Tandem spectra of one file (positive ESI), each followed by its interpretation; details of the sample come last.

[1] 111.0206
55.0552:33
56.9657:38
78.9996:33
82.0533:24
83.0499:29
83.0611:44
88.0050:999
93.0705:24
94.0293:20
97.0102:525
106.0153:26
No annotation. Eluted at 1.7 min.

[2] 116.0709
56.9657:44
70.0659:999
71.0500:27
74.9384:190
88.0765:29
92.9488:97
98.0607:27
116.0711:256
Ion formula C5H10NO2+; adduct and structure open. Class: Carboxylic acids and derivatives. Possibly formed in the source. Confidence 1.00. Eluted at 1.7 min.
Fragment ions: 116.0711 = C5H10NO2+ precursor | 70.0659 = C4H8N+

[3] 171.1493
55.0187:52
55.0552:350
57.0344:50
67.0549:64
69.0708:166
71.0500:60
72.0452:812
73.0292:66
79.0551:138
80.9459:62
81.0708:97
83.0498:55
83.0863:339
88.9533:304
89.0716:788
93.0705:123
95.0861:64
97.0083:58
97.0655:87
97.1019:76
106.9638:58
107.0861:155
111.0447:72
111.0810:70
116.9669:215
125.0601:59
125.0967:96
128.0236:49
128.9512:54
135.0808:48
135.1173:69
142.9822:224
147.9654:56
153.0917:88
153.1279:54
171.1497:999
Ion C9H19N2O+, likely [M+H]+ of C9H18N2O; structure open. Confidence 0.90. Eluted at 1.8 min.
Candidates for C9H18N2O [M+H]+, with the chance of each: 3-Cyclohexyl-1,1-dimethylurea, CN(C)C(=O)NC1CCCCC1 (0.16) | something else (0.84)
Fragment ions: 171.1497 = C9H19N2O+ precursor | 125.0967 = C8H13O+ | 111.0810 = C7H11O+ | 107.0861 = C8H11+ | 97.1019 = C7H13+ | 97.0655 = C6H9O+ | 95.0861 = C7H11+ | 93.0705 = C7H9+ | 89.0716 = C3H9N2O+ | 83.0863 = C6H11+ | 83.0498 = C5H7O+ | 81.0708 = C6H9+ | 79.0551 = C6H7+ | 72.0452 = C3H6NO+ | 71.0500 = C4H7O+ | 69.0708 = C5H9+ | 67.0549 = C5H7+ | 57.0344 = C3H5O+ | 55.0552 = C4H7+ | 55.0187 = C3H3O+

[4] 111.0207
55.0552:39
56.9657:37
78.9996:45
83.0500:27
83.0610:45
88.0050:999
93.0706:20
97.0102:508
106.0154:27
Unknown. Eluted at 1.9 min.

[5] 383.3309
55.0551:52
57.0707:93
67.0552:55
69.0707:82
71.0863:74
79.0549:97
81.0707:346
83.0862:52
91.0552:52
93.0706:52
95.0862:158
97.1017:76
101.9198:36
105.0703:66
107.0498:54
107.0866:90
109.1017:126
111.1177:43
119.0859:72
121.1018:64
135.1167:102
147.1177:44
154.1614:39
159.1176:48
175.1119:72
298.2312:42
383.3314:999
Ion formula C27H43O+; adduct and structure open. Confidence 1.00. Eluted at 2.0 min.
Candidates for C27H42O [M+H]+, with the chance of each: CC(C)CCCC(C)C1CCC2C3CCC4=CC(=O)C=CC4(C)C3CCC12C (0.15) | 3,5-cholestadien-7-one, CC(C)CCCC(C)C1CCC2C3C(=O)C=C4C=CCCC4(C)C3CCC12C (0.11) | something else (0.74)
Fragment ions: 383.3314 = C27H43O+ precursor | 298.2312 = C21H30O+• | 175.1119 = C12H15O+ | 159.1176 = C12H15+ | 147.1177 = C11H15+ | 135.1167 = C10H15+ | 121.1018 = C9H13+ | 119.0859 = C9H11+ | 111.1177 = C8H15+ | 109.1017 = C8H13+ | 107.0866 = C8H11+ | 107.0498 = C7H7O+ | 105.0703 = C8H9+ | 97.1017 = C7H13+ | 95.0862 = C7H11+ | 93.0706 = C7H9+ | 91.0552 = C7H7+ | 83.0862 = C6H11+ | 81.0707 = C6H9+ | 79.0549 = C6H7+ | 71.0863 = C5H11+ | 69.0707 = C5H9+ | 67.0552 = C5H7+ | 57.0707 = C4H9+ | 55.0551 = C4H7+

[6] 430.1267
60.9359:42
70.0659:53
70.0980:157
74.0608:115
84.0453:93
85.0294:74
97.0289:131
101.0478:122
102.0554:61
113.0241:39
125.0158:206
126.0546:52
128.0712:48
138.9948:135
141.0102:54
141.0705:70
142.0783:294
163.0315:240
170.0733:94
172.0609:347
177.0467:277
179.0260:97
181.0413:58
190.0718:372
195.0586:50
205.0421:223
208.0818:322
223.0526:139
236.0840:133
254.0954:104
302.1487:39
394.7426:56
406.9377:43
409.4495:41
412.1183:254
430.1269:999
No annotation. Eluted at 2.1 min.

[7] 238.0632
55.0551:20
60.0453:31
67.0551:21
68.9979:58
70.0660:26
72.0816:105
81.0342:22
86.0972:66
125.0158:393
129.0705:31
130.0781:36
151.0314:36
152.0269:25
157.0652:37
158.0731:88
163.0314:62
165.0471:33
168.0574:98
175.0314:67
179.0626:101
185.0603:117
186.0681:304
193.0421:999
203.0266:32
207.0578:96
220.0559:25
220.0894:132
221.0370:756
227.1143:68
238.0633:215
Ion formula C12H13ClNO2+; adduct and structure open. Confidence 0.95. Eluted at 2.1 min.
Fragment ions: 238.0633 = C12H13ClNO2+ precursor | 221.0370 = C12H10ClO2+ | 193.0421 = C11H10ClO+ | 186.0681 = C12H10O2+• | 185.0603 = C9H12ClNO+• | 179.0626 = C11H12Cl+ | 175.0314 = C11H8Cl+ | 163.0314 = C10H8Cl+ | 125.0158 = C7H6Cl+ | 72.0816 = C4H10N+ | 68.9979 = C3HO2+

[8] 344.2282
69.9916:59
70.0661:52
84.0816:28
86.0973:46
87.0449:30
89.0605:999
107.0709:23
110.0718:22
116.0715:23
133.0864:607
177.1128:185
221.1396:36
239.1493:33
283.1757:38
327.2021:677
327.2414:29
[M+NH4]+ of C14H30O8: heptaethylene glycol, OCCOCCOCCOCCOCCOCCOCCO. Confidence 0.95. Eluted at 2.2 min.
Candidates for C14H30O8 [M+NH4]+, with the chance of each: heptaethylene glycol, OCCOCCOCCOCCOCCOCCOCCO (0.95) | something else (0.05)
Fragment ions: 327.2021 = C14H31O8+ | 177.1128 = C8H17O4+ | 133.0864 = C6H13O3+ | 89.0605 = C4H9O2+

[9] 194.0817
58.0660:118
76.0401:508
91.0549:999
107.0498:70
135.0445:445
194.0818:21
[M+H]+ of C10H11NO3: Phenylacetylglycine, O=C(O)CNC(=O)Cc1ccccc1. Class: Carboxylic acids and derivatives. Confidence 0.93. Eluted at 2.2 min.
Candidates for C10H11NO3 [M+H]+, with the chance of each: Phenylacetylglycine, O=C(O)CNC(=O)Cc1ccccc1 (0.93) | something else (0.07)
Fragment ions: 194.0818 = C10H12NO3+ precursor | 135.0445 = C8H7O2+ | 107.0498 = C7H7O+ | 91.0549 = C7H7+ benzyl/tropylium | 76.0401 = C2H6NO2+ | 58.0660 = C3H8N+

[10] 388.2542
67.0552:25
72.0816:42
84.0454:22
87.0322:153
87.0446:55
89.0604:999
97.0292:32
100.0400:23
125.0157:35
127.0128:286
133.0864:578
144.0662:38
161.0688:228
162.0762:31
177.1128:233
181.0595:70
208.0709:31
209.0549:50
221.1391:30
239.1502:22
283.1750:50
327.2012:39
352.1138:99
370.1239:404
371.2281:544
Ion formula C16H38NO9+; adduct and structure open. Class: Organooxygen compounds. Confidence 0.99. Eluted at 2.2 min.
Fragment ions: 177.1128 = C8H17O4+ | 133.0864 = C6H13O3+ | 89.0604 = C4H9O2+ | 87.0446 = C4H7O2+

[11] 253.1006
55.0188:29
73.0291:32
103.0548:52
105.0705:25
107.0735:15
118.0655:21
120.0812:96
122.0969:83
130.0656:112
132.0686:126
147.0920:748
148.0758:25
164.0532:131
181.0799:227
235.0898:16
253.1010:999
Ion C12H17N2O2S+, likely [M+H]+ of C12H16N2O2S; structure open. Class: Benzene and substituted derivatives. Confidence 0.89. Eluted at 2.2 min.
Candidates for C12H16N2O2S [M+H]+, with the chance of each: Cc1cccc(C)c1N=C(N)SCCC(=O)O (in silico) (0.17) | something else (0.83)
Fragment ions: 253.1010 = C12H17N2O2S+ precursor | 181.0799 = C9H13N2S+ | 164.0532 = C9H10NS+ | 147.0920 = C9H11N2+ | 132.0686 = C8H8N2+• | 130.0656 = C9H8N+ | 122.0969 = C8H12N+ | 120.0812 = C8H10N+ | 103.0548 = C8H7+ | 73.0291 = C3H5O2+

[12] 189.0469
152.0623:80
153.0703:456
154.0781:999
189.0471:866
Ion formula C12H10Cl+; adduct and structure open. Confidence 0.99. Eluted at 2.3 min.
Candidates, with the chance of each: 1-(8-chloronaphthalen-1-yl)ethanol, CC(O)c1cccc2cccc(Cl)c12 as [M+H-H2O]+ (0.14) | Clc1ccc(-c2ccccc2)cc1 as [M+H]+ (0.05) | something else (0.81)
Fragment ions: 189.0471 = C12H10Cl+ precursor | 154.0781 = C12H10+• | 153.0703 = C12H9+

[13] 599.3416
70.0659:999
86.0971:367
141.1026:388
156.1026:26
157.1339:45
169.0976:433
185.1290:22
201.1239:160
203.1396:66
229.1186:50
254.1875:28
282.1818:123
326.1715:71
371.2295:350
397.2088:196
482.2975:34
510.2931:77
Ion C27H47N6O9+, likely [M+H]+ of C27H46N6O9; structure open. Class: Polypeptides. Confidence 0.99. Eluted at 2.3 min.
Fragment ions: 371.2295 = C16H35O9+ | 203.1396 = C9H19N2O3+ | 201.1239 = C9H17N2O3+ | 169.0976 = C8H13N2O2+ | 157.1339 = C8H17N2O+ | 141.1026 = C7H13N2O+ | 86.0971 = C5H12N+ | 70.0659 = C4H8N+

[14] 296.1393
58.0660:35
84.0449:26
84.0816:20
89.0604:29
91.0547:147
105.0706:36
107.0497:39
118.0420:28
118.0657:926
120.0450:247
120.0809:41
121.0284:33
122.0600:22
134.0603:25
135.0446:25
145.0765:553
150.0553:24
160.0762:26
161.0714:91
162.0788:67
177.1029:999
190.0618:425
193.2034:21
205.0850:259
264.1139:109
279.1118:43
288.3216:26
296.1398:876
Ion formula probably C17H18N3O2+. This ion alone may not settle the call. Confidence 0.64. Eluted at 2.3 min.
Fragment ions: 296.1398 = C17H18N3O2+ precursor | 264.1139 = C16H14N3O+ | 205.0850 = C10H11N3O2+• | 190.0618 = C9H8N3O2+ | 177.1029 = C10H13N2O+ | 161.0714 = C9H9N2O+ | 145.0765 = C9H9N2+ | 120.0809 = C8H10N+ | 120.0450 = C7H6NO+ | 118.0657 = C8H8N+ | 91.0547 = C7H7+

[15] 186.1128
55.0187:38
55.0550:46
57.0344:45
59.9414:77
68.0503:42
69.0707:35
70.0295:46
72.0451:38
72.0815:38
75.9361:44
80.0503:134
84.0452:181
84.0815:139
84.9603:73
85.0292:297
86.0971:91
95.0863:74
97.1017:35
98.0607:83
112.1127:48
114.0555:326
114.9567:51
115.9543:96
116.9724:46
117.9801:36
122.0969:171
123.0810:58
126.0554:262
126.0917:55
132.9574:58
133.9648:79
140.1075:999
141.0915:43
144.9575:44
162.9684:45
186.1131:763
Ion formula C9H16NO3+; adduct and structure open. Confidence 0.99. Eluted at 2.4 min.
Fragment ions: 186.1131 = C9H16NO3+ precursor | 141.0915 = C8H13O2+ | 140.1075 = C8H14NO+ | 126.0917 = C7H12NO+ | 126.0554 = C6H8NO2+ | 123.0810 = C8H11O+ | 122.0969 = C8H12N+ | 114.0555 = C5H8NO2+ | 112.1127 = C7H14N+ | 98.0607 = C5H8NO+ | 95.0863 = C7H11+ | 86.0971 = C5H12N+ | 85.0292 = C4H5O2+ | 84.0815 = C5H10N+ | 84.0452 = C4H6NO+ | 80.0503 = C5H6N+ | 70.0295 = C3H4NO+ | 68.0503 = C4H6N+ | 57.0344 = C3H5O+ | 55.0550 = C4H7+

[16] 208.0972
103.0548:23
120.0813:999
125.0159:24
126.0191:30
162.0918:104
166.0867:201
Level 2: N-acetylphenylalanine | C11H13NO3 | [M+H]+ | CC(=O)NC(Cc1ccccc1)C(=O)O. Eluted at 2.4 min.
Fragment ions: 166.0867 = C9H12NO2+ | 162.0918 = C10H12NO+ | 120.0813 = C8H10N+ phenylalanine immonium | 103.0548 = C8H7+

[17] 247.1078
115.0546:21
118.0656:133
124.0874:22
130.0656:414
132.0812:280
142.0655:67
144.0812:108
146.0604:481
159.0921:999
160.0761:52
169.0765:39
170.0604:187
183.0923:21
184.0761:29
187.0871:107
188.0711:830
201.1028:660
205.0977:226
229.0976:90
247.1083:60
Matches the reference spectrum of N-Acetyltryptophan. Formula C13H14N2O3, ion [M+H]+, structure CC(O)=NC(Cc1c[nH]c2ccccc12)C(=O)O. Eluted at 2.4 min.
Fragment ions: 247.1083 = C13H15N2O3+ precursor | 229.0976 = C13H13N2O2+ | 205.0977 = C11H13N2O2+ | 201.1028 = C12H13N2O+ | 188.0711 = C11H10NO2+ | 187.0871 = C11H11N2O+ | 184.0761 = C12H10NO+ | 183.0923 = C12H11N2+ | 170.0604 = C11H8NO+ | 169.0765 = C11H9N2+ | 160.0761 = C10H10NO+ | 159.0921 = C10H11N2+ tryptophan immonium | 146.0604 = C9H8NO+ | 144.0812 = C10H10N+ | 142.0655 = C10H8N+ | 132.0812 = C9H10N+ | 130.0656 = C9H8N+ indolylmethyl (quinolinium) | 118.0656 = C8H8N+ | 115.0546 = C9H7+

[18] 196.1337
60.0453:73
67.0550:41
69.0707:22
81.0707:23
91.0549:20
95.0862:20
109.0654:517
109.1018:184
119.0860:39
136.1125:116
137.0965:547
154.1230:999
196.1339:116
Ion formula C11H18NO2+; adduct and structure open. Confidence 1.00. Eluted at 2.4 min.
Fragment ions: 196.1339 = C11H18NO2+ precursor | 154.1230 = C9H16NO+ | 137.0965 = C9H13O+ | 136.1125 = C9H14N+ | 109.1018 = C8H13+ | 109.0654 = C7H9O+ | 67.0550 = C5H7+ | 60.0453 = C2H6NO+

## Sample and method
Source: Mus musculus
Instrument: Q Exactive Plus
Preparation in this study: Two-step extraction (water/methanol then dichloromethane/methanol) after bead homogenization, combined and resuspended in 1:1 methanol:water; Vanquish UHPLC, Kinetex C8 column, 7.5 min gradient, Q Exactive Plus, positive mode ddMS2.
Material: plasma
Treatment: influenza A virus infection
Extract: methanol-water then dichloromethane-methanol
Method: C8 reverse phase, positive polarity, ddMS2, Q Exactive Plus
Latitude and longitude as deposited: 35.19 N, 97.44 W
Health: influenza
Dataset: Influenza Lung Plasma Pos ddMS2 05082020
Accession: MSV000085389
